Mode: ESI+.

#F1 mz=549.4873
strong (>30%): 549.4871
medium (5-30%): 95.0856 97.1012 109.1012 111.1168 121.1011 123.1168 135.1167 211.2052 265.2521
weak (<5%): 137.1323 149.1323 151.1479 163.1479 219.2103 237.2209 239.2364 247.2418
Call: Composition C35H65O4+; not identified further. Likely class: Glycerolipids. Retention 4134 s.
Fragment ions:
  549.4871 C35H65O4+ (precursor)
  265.2521 C18H33O+
  247.2418 C18H31+
  239.2364 C16H31O+
  237.2209 C16H29O+
  219.2103 C16H27+
  211.2052 C14H27O+
  163.1479 C12H19+
  151.1479 C11H19+
  149.1323 C11H17+
  137.1323 C10H17+
  135.1167 C10H15+
  123.1168 C9H15+
  121.1011 C9H13+
  111.1168 C8H15+
  109.1012 C8H13+
  97.1012 C7H13+
  95.0856 C7H11+

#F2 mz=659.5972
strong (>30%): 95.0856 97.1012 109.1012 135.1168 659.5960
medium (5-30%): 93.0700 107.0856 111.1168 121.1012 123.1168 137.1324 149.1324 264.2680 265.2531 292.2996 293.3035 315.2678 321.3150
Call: Ion formula probably C43H79O4+. Retention 3866 s.
Fragment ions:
  659.5960 C43H79O4+ (precursor)
  321.3150 C22H41O+
  315.2678 C22H35O+
  265.2531 C18H33O+
  149.1324 C11H17+
  137.1324 C10H17+
  135.1168 C10H15+
  123.1168 C9H15+
  121.1012 C9H13+
  111.1168 C8H15+
  109.1012 C8H13+
  107.0856 C8H11+
  97.1012 C7H13+
  95.0856 C7H11+
  93.0700 C7H9+

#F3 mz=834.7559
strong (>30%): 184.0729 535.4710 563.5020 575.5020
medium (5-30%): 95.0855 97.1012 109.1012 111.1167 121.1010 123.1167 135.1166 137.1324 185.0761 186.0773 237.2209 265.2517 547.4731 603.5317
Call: Level 3: TG 49:2 | C52H96O6 | [M+NH4]+. Retention 4155 s.
Fragment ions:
  603.5317 C39H71O4+
  575.5020 C37H67O4+
  563.5020 C36H67O4+
  547.4731 C35H63O4+
  535.4710 C34H63O4+
  265.2517 C18H33O+
  237.2209 C16H29O+
  137.1324 C10H17+
  135.1166 C10H15+
  123.1167 C9H15+
  121.1010 C9H13+
  111.1167 C8H15+
  109.1012 C8H13+
  97.1012 C7H13+
  95.0855 C7H11+

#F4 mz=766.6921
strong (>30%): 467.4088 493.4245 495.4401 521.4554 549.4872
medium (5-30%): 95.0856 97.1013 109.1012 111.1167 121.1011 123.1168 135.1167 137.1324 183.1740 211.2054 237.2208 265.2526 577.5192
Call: Level 3: TG 44:1 | C47H88O6 | [M+NH4]+. Retention 4069 s.
Fragment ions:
  577.5192 C37H69O4+ loss of C10H23NO2
  549.4872 C35H65O4+
  521.4554 C33H61O4+
  495.4401 C31H59O4+
  493.4245 C31H57O4+
  467.4088 C29H55O4+
  265.2526 C18H33O+
  237.2208 C16H29O+
  211.2054 C14H27O+
  183.1740 C12H23O+
  137.1324 C10H17+
  135.1167 C10H15+
  123.1168 C9H15+
  121.1011 C9H13+
  111.1167 C8H15+
  109.1012 C8H13+
  97.1013 C7H13+
  95.0856 C7H11+

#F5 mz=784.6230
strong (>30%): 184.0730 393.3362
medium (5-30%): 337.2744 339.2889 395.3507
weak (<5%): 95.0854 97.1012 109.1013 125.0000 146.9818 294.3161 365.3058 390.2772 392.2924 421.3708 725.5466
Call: Composition C45H87NO7P+; not identified further. Likely class: Glycerophospholipids. Retention 3799 s.
Fragment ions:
  395.3507 C25H47O3+
  393.3362 C25H45O3+
  392.2924 C20H43NO4P+
  339.2889 C21H39O3+
  337.2744 C21H37O3+
  184.0730 C5H15NO4P+

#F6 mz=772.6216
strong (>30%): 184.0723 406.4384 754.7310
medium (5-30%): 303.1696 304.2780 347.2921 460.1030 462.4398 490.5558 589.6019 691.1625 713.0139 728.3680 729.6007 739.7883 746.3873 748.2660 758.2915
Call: ether phosphatidylcholine; PC O-36:2; C44H86NO7P; [M+H]+. Retention 4162 s.
Fragment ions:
  184.0723 C9H12O4+•

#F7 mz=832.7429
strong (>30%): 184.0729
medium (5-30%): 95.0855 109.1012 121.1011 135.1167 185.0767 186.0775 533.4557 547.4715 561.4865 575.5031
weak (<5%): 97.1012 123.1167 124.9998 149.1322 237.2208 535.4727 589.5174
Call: Lipid: TG 49:3 (C52H94O6, [M+NH4]+). Retention 4115 s.
Fragment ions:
  575.5031 C37H67O4+
  561.4865 C36H65O4+
  547.4715 C35H63O4+
  533.4557 C34H61O4+
  237.2208 C16H29O+
  135.1167 C10H15+
  121.1011 C9H13+
  109.1012 C8H13+
  95.0855 C7H11+

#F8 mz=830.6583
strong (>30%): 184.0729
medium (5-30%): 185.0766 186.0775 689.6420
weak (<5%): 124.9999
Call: Composition C47H93NO8P+; not identified further. Retention 3927 s.
Fragment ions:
  689.6420 C45H85O4+ loss of C2H8NO4P
  184.0729 C5H15NO4P+

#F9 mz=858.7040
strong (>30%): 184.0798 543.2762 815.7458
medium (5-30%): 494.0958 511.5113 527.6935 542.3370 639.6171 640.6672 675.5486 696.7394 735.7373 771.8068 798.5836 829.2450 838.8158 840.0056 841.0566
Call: Unknown. Retention 3844 s.

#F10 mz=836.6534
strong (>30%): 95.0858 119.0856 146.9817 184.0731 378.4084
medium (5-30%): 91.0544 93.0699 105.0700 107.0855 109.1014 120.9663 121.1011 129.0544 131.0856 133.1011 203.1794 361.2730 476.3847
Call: Composition C49H91NO7P+; not identified further. Retention 3901 s.
Fragment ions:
  476.3847 C26H55NO4P+
  378.4084 C26H52N+
  361.2730 C23H37O3+
  203.1794 C15H23+
  184.0731 C5H15NO4P+
  133.1011 C10H13+
  131.0856 C10H11+
  129.0544 C6H9O3+
  121.1011 C9H13+
  119.0856 C9H11+
  109.1014 C8H13+
  107.0855 C8H11+
  105.0700 C8H9+
  95.0858 C7H11+
  93.0699 C7H9+
  91.0544 C7H7+

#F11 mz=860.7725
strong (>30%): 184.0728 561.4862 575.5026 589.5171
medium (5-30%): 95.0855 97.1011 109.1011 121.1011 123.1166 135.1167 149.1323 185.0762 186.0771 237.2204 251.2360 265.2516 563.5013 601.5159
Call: triacylglycerol; TG 51:3; C54H98O6; [M+NH4]+. Retention 4163 s.
Fragment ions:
  589.5171 C38H69O4+
  575.5026 C37H67O4+
  563.5013 C36H67O4+
  561.4862 C36H65O4+
  265.2516 C18H33O+
  251.2360 C17H31O+
  237.2204 C16H29O+
  149.1323 C11H17+
  135.1167 C10H15+
  123.1166 C9H15+
  121.1011 C9H13+
  109.1011 C8H13+
  97.1011 C7H13+
  95.0855 C7H11+

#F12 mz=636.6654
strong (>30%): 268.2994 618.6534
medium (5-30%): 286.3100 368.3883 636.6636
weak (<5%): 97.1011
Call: Ion C42H86NO2+, likely [M+H]+ of C42H85NO2; structure open. Retention 3974 s.
Structure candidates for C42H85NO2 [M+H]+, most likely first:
  0.52 N-[(2S,3R)-3-hydroxyoctadecan-2-yl]tetracosanamide, CCCCCCCCCCCCCCCCCCCCCCCC(=O)NC(C)C(O)CCCCCCCCCCCCCCC
  0.05 N-(1-hydroxyoctadecan-2-yl)tetracosanamide, CCCCCCCCCCCCCCCCCCCCCCCC(=O)NC(CO)CCCCCCCCCCCCCCCC
  0.43 not listed
Fragment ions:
  636.6636 C42H86NO2+ (precursor)
  618.6534 C42H84NO+ loss of H2O
  368.3883 C24H50NO+
  286.3100 C18H40NO+
  268.2994 C18H38N+

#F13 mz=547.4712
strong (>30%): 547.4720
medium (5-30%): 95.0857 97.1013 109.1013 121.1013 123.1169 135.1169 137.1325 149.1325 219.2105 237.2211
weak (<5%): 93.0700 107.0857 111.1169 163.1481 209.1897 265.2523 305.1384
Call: Composition C35H63O4+; not identified further. Likely class: Glycerolipids. Retention 4144 s.
Fragment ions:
  547.4720 C35H63O4+ (precursor)
  265.2523 C18H33O+
  237.2211 C16H29O+
  219.2105 C16H27+
  209.1897 C14H25O+
  163.1481 C12H19+
  149.1325 C11H17+
  137.1325 C10H17+
  135.1169 C10H15+
  123.1169 C9H15+
  121.1013 C9H13+
  111.1169 C8H15+
  109.1013 C8H13+
  107.0857 C8H11+
  97.1013 C7H13+
  95.0857 C7H11+
  93.0700 C7H9+

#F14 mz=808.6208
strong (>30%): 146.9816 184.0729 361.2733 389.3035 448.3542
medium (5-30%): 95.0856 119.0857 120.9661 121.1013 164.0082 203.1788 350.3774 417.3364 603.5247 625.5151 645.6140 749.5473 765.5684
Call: Composition C47H87NO7P+; not identified further. Likely class: Glycerophospholipids. Retention 3751 s.
Fragment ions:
  765.5684 C44H80NO7P+•
  749.5473 C44H78O7P+ loss of C3H9N
  625.5151 C34H74O7P+ loss of C13H13N
  448.3542 C24H51NO4P+
  417.3364 C27H45O3+
  389.3035 C25H41O3+
  361.2733 C23H37O3+
  350.3774 C24H48N+
  203.1788 C15H23+
  184.0729 C5H15NO4P+
  121.1013 C9H13+
  119.0857 C9H11+
  95.0856 C7H11+

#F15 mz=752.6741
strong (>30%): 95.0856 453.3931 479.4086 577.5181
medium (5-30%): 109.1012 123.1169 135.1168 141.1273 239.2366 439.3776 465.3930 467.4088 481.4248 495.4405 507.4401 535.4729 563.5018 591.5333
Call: [M+NH4]+ of TG 43:1, C46H86O6 (rule-based lipid annotation). Retention 4043 s.
Fragment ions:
  591.5333 C38H71O4+ loss of C8H19NO2
  577.5181 C37H69O4+ loss of C9H21NO2
  563.5018 C36H67O4+ loss of C10H23NO2
  535.4729 C34H63O4+
  507.4401 C32H59O4+
  495.4405 C31H59O4+
  481.4248 C30H57O4+
  479.4086 C30H55O4+
  467.4088 C29H55O4+
  465.3930 C29H53O4+
  453.3931 C28H53O4+
  439.3776 C27H51O4+
  239.2366 C16H31O+
  141.1273 C9H17O+
  135.1168 C10H15+
  123.1169 C9H15+
  109.1012 C8H13+
  95.0856 C7H11+

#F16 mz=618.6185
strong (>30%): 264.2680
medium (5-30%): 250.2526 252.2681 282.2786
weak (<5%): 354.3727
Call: [M+H-H2O]+ of Cer 18:1;O2/23:0, C41H81NO3 (rule-based lipid annotation). Retention 3826 s.
Fragment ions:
  282.2786 C18H36NO+
  264.2680 C18H34N+
  252.2681 C17H34N+
  250.2526 C17H32N+

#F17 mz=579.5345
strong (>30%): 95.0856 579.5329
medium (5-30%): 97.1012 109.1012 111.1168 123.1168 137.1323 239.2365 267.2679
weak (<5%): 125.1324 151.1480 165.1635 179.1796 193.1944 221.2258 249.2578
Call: Composition C37H71O4+; not identified further. Likely class: Glycerolipids. Retention 3724 s.
Fragment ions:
  579.5329 C37H71O4+ (precursor)
  267.2679 C18H35O+
  249.2578 C18H33+
  239.2365 C16H31O+
  221.2258 C16H29+
  165.1635 C12H21+
  151.1480 C11H19+
  137.1323 C10H17+
  125.1324 C9H17+
  123.1168 C9H15+
  111.1168 C8H15+
  109.1012 C8H13+
  97.1012 C7H13+
  95.0856 C7H11+

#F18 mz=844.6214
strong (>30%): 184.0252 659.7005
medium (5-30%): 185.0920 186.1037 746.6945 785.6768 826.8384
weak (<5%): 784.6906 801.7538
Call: No annotation. Retention 3763 s.

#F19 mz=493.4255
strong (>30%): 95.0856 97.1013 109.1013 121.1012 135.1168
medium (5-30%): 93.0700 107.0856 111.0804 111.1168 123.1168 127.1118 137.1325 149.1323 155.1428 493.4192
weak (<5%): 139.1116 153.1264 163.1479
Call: Ion C31H57O4+, likely [M+H-H2O]+ of C31H58O5; structure open. Likely class: Glycerolipids. Retention 4085 s.
Fragment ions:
  493.4192 C31H57O4+ (precursor)
  155.1428 C10H19O+
  149.1323 C11H17+
  139.1116 C9H15O+
  137.1325 C10H17+
  135.1168 C10H15+
  127.1118 C8H15O+
  123.1168 C9H15+
  121.1012 C9H13+
  111.1168 C8H15+
  111.0804 C7H11O+
  109.1013 C8H13+
  107.0856 C8H11+
  97.1013 C7H13+
  95.0856 C7H11+
  93.0700 C7H9+

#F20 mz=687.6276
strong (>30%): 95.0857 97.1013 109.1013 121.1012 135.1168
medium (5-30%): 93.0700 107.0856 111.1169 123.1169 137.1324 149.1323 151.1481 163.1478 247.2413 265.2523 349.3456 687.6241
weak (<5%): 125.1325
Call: Ion formula probably C45H83O4+. Retention 3960 s.
Fragment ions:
  687.6241 C45H83O4+ (precursor)
  349.3456 C24H45O+
  265.2523 C18H33O+
  247.2413 C18H31+
  163.1478 C12H19+
  151.1481 C11H19+
  149.1323 C11H17+
  137.1324 C10H17+
  135.1168 C10H15+
  125.1325 C9H17+
  123.1169 C9H15+
  121.1012 C9H13+
  111.1169 C8H15+
  109.1013 C8H13+
  107.0856 C8H11+
  97.1013 C7H13+
  95.0857 C7H11+
  93.0700 C7H9+

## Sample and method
Organism: Homo sapiens
Instrument: LTQ Orbitrap Velos
Method: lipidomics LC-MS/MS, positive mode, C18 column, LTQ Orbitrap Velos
Strain: Calu-3
Time: 48 h
Extract: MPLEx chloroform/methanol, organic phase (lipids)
Treatment: mock infection
Material: cultured lung cells, lipid extract
Study: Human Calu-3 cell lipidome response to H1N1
Tags: omics, lipidomics, H7N9
